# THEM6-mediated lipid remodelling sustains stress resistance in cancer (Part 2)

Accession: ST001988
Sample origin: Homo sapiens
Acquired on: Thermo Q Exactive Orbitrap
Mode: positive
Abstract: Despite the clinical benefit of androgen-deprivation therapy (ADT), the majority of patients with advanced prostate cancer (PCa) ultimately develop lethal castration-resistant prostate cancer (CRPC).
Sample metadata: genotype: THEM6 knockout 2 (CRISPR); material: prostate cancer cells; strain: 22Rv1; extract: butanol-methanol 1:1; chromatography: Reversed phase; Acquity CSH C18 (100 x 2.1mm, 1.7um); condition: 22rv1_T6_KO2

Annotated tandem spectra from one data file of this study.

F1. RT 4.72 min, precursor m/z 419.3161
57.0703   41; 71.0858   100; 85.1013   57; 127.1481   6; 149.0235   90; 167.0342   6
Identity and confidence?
Formula only (level 4): ion C26H43O4+; adduct uncertain.
Annotated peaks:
57.0703 = C4H9+
71.0858 = C5H11+
85.1013 = C6H13+
127.1481 = C9H19+
149.0235 = C8H5O3+
167.0342 = C8H7O4+

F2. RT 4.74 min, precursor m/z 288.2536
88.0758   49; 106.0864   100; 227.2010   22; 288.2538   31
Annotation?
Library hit: Lauryl diethanolamide; C16H33NO3; [M+H]+; CCCCCCCCCCCC(=O)N(CCO)CCO. Chain, branch and double-bond positions are not determined.
Annotated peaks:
88.0758 = C4H10NO+
106.0864 = C4H12NO2+
227.2010 = C14H27O2+
288.2538 = precursor

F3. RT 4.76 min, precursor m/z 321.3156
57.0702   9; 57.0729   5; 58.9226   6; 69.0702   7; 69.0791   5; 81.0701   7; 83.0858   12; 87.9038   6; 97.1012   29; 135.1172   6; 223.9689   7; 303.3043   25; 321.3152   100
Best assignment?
Ion formula C22H41O+; adduct and structure open. Class: Fatty Acyls. Estimated probability 1.00.
Annotated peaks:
57.0702 = C4H9+
69.0702 = C5H9+
81.0701 = C6H9+
83.0858 = C6H11+
97.1012 = C7H13+
135.1172 = C10H15+
303.3043 = C22H39+
321.3152 = precursor

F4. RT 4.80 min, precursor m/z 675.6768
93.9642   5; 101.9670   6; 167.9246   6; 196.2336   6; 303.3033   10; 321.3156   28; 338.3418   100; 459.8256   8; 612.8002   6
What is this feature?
Lipid FA 22:1 amide (C22H43NO, [2M+H]+); chains and positions are not fixed. This ion alone may not settle the call. Estimated probability 0.90.
Annotated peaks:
321.3156 = C22H41O+
338.3418 = C22H44NO+

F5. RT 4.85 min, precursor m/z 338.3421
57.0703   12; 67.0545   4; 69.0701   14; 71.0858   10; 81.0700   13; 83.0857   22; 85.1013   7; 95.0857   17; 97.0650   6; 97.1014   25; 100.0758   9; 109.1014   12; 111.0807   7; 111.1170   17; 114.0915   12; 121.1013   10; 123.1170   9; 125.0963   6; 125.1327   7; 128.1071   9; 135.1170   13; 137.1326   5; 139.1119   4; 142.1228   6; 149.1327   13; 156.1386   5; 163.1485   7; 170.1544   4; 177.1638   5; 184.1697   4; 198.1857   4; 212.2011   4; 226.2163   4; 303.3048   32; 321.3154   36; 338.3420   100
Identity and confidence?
C22H43NO, seen as [M+H]+: FA 22:1 amide. Class: fatty acid amide.
Annotated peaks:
57.0703 = C4H9+
67.0545 = C5H7+
69.0701 = C5H9+
71.0858 = C5H11+
81.0700 = C6H9+
83.0857 = C6H11+
85.1013 = C6H13+
95.0857 = C7H11+
97.0650 = C6H9O+
97.1014 = C7H13+
100.0758 = C5H10NO+
109.1014 = C8H13+
111.0807 = C7H11O+
111.1170 = C8H15+
114.0915 = C6H12NO+
121.1013 = C9H13+
123.1170 = C9H15+
125.0963 = C8H13O+
125.1327 = C9H17+
128.1071 = C7H14NO+
135.1170 = C10H15+
137.1326 = C10H17+
139.1119 = C9H15O+
142.1228 = C8H16NO+
149.1327 = C11H17+
156.1386 = C9H18NO+
163.1485 = C12H19+
170.1544 = C10H20NO+
177.1638 = C13H21+
184.1697 = C11H22NO+
198.1857 = C12H24NO+
212.2011 = C13H26NO+
226.2163 = C14H28NO+
303.3048 = C22H39+
321.3154 = C22H41O+
338.3420 = precursor

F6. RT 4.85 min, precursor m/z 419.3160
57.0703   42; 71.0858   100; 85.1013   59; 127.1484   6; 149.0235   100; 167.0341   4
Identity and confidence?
Formula only (level 4): ion C26H43O4+; adduct uncertain.
Annotated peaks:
57.0703 = C4H9+
71.0858 = C5H11+
85.1013 = C6H13+
127.1484 = C9H19+
149.0235 = C8H5O3+
167.0341 = C8H7O4+

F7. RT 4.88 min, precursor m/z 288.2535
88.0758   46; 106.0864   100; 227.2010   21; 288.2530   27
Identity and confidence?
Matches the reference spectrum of Lauryl diethanolamide. Formula C16H33NO3, ion [M+H]+, structure CCCCCCCCCCCC(=O)N(CCO)CCO. The spectrum does not place double bonds or branches.
Annotated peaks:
88.0758 = C4H10NO+
106.0864 = C4H12NO2+
227.2010 = C14H27O2+
288.2530 = precursor

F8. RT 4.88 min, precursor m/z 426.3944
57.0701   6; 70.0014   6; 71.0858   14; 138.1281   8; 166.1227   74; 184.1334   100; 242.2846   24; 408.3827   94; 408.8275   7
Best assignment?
Ion C26H52NO3+, likely [M+H]+ of C26H51NO3; structure open. Class: Fatty Acyls. Estimated probability 0.92.
Possible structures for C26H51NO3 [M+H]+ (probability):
CCCCCCCCCCCCCCCCNC(=O)CCCCCCCCC(=O)O (in silico) (20%)
not listed (80%)
Annotated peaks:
57.0701 = C4H9+
71.0858 = C5H11+
138.1281 = C9H16N+
166.1227 = C10H16NO+
184.1334 = C10H18NO2+
242.2846 = C16H36N+
408.3827 = C26H50NO2+

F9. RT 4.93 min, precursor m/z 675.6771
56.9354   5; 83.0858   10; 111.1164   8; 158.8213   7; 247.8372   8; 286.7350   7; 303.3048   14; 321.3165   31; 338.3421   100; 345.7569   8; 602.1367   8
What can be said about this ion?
Ion formula C44H87N2O2+; adduct and structure open. Estimated probability 0.98.
Annotated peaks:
83.0858 = C6H11+
111.1164 = C8H15+
303.3048 = C22H39+
321.3165 = C22H41O+
338.3421 = C22H44NO+

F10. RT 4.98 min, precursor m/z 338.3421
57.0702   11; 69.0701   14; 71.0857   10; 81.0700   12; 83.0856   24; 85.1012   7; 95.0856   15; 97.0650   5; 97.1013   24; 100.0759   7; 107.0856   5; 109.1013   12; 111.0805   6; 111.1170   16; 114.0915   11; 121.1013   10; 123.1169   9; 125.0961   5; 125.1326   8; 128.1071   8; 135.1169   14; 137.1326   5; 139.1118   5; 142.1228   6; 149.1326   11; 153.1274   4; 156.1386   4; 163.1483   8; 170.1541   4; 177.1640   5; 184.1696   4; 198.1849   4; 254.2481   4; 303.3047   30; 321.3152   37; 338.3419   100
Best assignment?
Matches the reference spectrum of FA 22:1 amide: C22H43NO, ion [M+H]+.
Annotated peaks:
57.0702 = C4H9+
69.0701 = C5H9+
71.0857 = C5H11+
81.0700 = C6H9+
83.0856 = C6H11+
85.1012 = C6H13+
95.0856 = C7H11+
97.0650 = C6H9O+
97.1013 = C7H13+
100.0759 = C5H10NO+
107.0856 = C8H11+
109.1013 = C8H13+
111.0805 = C7H11O+
111.1170 = C8H15+
114.0915 = C6H12NO+
121.1013 = C9H13+
123.1169 = C9H15+
125.0961 = C8H13O+
125.1326 = C9H17+
128.1071 = C7H14NO+
135.1169 = C10H15+
137.1326 = C10H17+
139.1118 = C9H15O+
142.1228 = C8H16NO+
149.1326 = C11H17+
156.1386 = C9H18NO+
163.1483 = C12H19+
170.1541 = C10H20NO+
177.1640 = C13H21+
184.1696 = C11H22NO+
198.1849 = C12H24NO+
254.2481 = C16H32NO+
303.3047 = C22H39+
321.3152 = C22H41O+
338.3419 = precursor

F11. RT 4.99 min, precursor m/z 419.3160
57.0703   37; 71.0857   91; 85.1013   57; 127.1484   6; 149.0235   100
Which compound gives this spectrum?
C26H43O4+ fits the precursor and fragments; [M+H]+ of C26H42O4. Structure not assigned.
Annotated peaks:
57.0703 = C4H9+
71.0857 = C5H11+
85.1013 = C6H13+
127.1484 = C9H19+
149.0235 = C8H5O3+

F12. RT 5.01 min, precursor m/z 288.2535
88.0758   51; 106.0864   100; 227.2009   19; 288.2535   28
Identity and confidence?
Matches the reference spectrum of Lauryl diethanolamide. Formula C16H33NO3, ion [M+H]+, structure CCCCCCCCCCCC(=O)N(CCO)CCO. The spectrum does not place double bonds or branches.
Annotated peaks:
88.0758 = C4H10NO+
106.0864 = C4H12NO2+
227.2009 = C14H27O2+
288.2535 = precursor
